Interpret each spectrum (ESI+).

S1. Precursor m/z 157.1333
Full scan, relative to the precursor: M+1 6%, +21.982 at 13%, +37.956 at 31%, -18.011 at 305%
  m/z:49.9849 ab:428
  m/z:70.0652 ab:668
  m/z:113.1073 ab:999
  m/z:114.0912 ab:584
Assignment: Likely formula C8H16N2O ([M+H]+, ion C8H17N2O+). tR 657 s. Energy setting: 50.
Peaks: 114.0912: C6H12NO+ (loss of C2H5N); 113.1073: C6H13N2+ (loss of C2H4O); 70.0652: C4H8N+ (loss of C4H9NO)

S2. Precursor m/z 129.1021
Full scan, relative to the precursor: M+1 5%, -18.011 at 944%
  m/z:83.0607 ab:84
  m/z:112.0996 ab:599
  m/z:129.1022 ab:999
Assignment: Ion formula C6H13N2O+; adduct and structure open. May be an in-source fragment. tR 656 s. Energy setting: 50.
Peaks: 129.1022: C6H13N2O+ (precursor); 83.0607: C4H7N2+ (loss of C2H6O)

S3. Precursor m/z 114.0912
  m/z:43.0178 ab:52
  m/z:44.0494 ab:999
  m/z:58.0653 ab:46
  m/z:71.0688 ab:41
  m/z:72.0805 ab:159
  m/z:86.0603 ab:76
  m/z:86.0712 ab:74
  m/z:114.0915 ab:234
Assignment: Ion formula C6H12NO+; adduct and structure open. tR 656 s. Energy setting: 50.
Peaks: 114.0915: C6H12NO+ (precursor); 86.0603: C4H8NO+ (loss of C2H4); 72.0805: C4H10N+ (loss of C2H2O); 58.0653: C3H8N+ (loss of C3H4O); 44.0494: C2H6N+ (loss of C4H6O); 43.0178: C2H3O+ (loss of C4H9N)

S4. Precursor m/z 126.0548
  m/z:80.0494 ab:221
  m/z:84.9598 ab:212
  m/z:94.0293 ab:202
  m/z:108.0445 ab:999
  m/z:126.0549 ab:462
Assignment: Likely formula C6H7NO2 ([M+H]+, ion C6H8NO2+). tR 656 s. Energy setting: 50.
Peaks: 126.0549: C6H8NO2+ (precursor); 108.0445: C6H6NO+ (loss of H2O); 94.0293: C5H4NO+ (loss of CH4O); 80.0494: C5H6N+ (loss of CH2O2)

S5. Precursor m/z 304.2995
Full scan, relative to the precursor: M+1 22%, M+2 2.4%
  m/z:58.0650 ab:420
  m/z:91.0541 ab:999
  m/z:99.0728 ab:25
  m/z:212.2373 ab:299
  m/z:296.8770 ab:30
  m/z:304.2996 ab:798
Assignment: Ion formula C21H38N+; adduct and structure open. Likely class: Benzene and substituted derivatives. tR 656 s. Energy setting: 50.
Peaks: 304.2996: C21H38N+ (precursor); 212.2373: C14H30N+ (loss of C7H8); 91.0541: C7H7+; 58.0650: C3H8N+

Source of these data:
Organism or sample type: Homo sapiens (uninfected)
Mass spectrometer: Thermo Orbitrap Exploris 240
Health: uninfected
Material: red blood cells
Treatment: vehicle (DMSO)
Time: 8 h
Sample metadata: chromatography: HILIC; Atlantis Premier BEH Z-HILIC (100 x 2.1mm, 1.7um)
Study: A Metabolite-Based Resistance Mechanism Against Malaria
